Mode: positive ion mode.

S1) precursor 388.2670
353.231 <5> [C20H33O5+ loss of H2O + NH3] 339.215 <4> [C19H31O5+ loss of CH7NO] 321.204 <45> [C19H29O4+ loss of CH9NO2] 307.189 <13> [C18H27O4+ loss of C2H11NO2] 289.178 <100> [C18H25O3+ loss of C2H13NO3] 279.194 <28> [C17H27O3+] 265.178 <6> 261.184 <8> [C17H25O2+] 247.168 <20> 95.049 <5> [C6H7O+]
-> Ion C20H38NO6+, likely [M+NH4]+ of C20H34O6; structure open. Estimated probability 0.98. Observed at 9.7 min.

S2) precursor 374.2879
339.251 <15> [C20H35O4+ loss of H2O + NH3] 325.235 <56> [C19H33O4+ loss of CH7NO] 307.224 <48> [C19H31O3+ loss of CH9NO2] 293.243 <15> 293.177 <13> 289.214 <18> [C19H29O2+ loss of CH11NO3] 279.230 <18> [C18H31O2+ loss of C2H9NO3] 275.199 <23> [C18H27O2+ loss of C2H13NO3] 189.111 <100> [C9H17O4+] 177.127 <15> [C12H17O+] 171.137 <18> [C10H19O2+] 157.085 <20> [C8H13O3+] 139.075 <30> [C8H11O2+] 135.116 <13> [C10H15+] 111.080 <36> [C7H11O+] 109.101 <20> [C8H13+] 99.080 <81> [C6H11O+] 95.085 <22> [C7H11+] 83.085 <48> [C6H11+] 81.069 <22> [C6H9+] 71.085 <41> [C5H11+] 69.070 <14> [C5H9+]
-> Ion C20H40NO5+, likely [M+NH4]+ of C20H36O5; structure open. Estimated probability 0.96. Observed at 9.8 min.

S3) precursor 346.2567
297.205 <33> [C17H29O4+ loss of CH7NO] 283.189 <100> [C16H27O4+ loss of C2H9NO] 265.178 <49> [C16H25O3+ loss of C2H11NO2] 247.168 <31> [C16H23O2+ loss of C2H13NO3] 237.183 <36> [C15H25O2+] 229.157 <13> [C16H21O+] 223.168 <18> 219.173 <10> [C15H23O+] 211.147 <7> 209.189 <8> [C14H25O+] 201.163 <11> [C15H21+] 187.147 <12> [C14H19+] 149.132 <8> [C11H17+] 135.116 <6> [C10H15+] 123.116 <6> [C9H15+] 121.100 <9> [C9H13+] 111.043 <19> [C6H7O2+] 109.101 <10> [C8H13+] 107.085 <8> [C8H11+] 95.085 <14> [C7H11+] 81.069 <11> [C6H9+] 71.907 <9>
-> Ion C18H36NO5+, likely [M+NH4]+ of C18H32O5; structure open. Estimated probability 0.96. Observed at 10.0 min.

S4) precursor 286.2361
286.237 <8> [precursor] 269.209 <12> [C16H29O3+ loss of NH3] 255.194 <25> [C15H27O3+ loss of CH5N] 254.210 <38> [C15H28NO2+ loss of CH4O] 237.183 <4> 212.199 <5> [C13H26NO+ loss of C3H6O2] 209.189 <75> [C14H25O+ loss of C2H7NO2] 191.178 <13> [C14H23+ loss of C2H9NO3] 183.173 <15> [C12H23O+] 135.116 <12> [C10H15+] 118.049 <3> 109.100 <15> [C8H13+] 104.070 <100> [C4H10NO2+] 95.085 <9> [C7H11+] 85.101 <5> [C6H13+] 85.064 <52> [C5H9O+] 81.070 <5> [C6H9+] 72.044 <12> [C3H6NO+] 71.085 <6> [C5H11+] 57.070 <25> [C4H9+]
-> Ion formula C16H32NO3+; adduct and structure open. Estimated probability 1.00. Observed at 10.0 min.

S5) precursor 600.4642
600.462 <3> [precursor] 583.439 <10> [C30H63O10+ loss of NH3] 415.249 <4> 301.272 <6> [C18H37O3+] 257.246 <9> [C16H33O2+] 221.136 <4> 213.220 <3> [C14H29O+] 177.111 <18> [C8H17O4+] 169.194 <3> [C12H25+] 133.085 <52> [C6H13O3+] 117.090 <6> [C6H13O2+] 99.116 <5> [C7H15+] 97.101 <4> [C7H13+] 89.059 <100> [C4H9O2+] 87.044 <6> [C4H7O2+] 85.101 <19> [C6H13+] 73.064 <8> [C4H9O+] 71.085 <25> [C5H11+] 57.070 <25> [C4H9+]
-> Polidocanol, C30H62O10, [M+NH4]+, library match (level 2). SMILES CCCCCCCCCCCCOCCOCCOCCOCCOCCOCCOCCOCCOCCO Chain isomers are possible. Observed at 10.1 min.

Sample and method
Listed for the study as a whole: environmental samples, Synechococcus
MS platform: Q Exactive Plus
Preparation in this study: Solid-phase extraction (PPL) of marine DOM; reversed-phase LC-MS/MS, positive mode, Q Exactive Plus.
Method: positive mode MS2, Q Exactive Plus
Material: marine dissolved organic matter mixed with algal extract
Title: DOM Inter-Laboratory-LCMS-2021-Lab030
Keywords: DOM, Interlab study
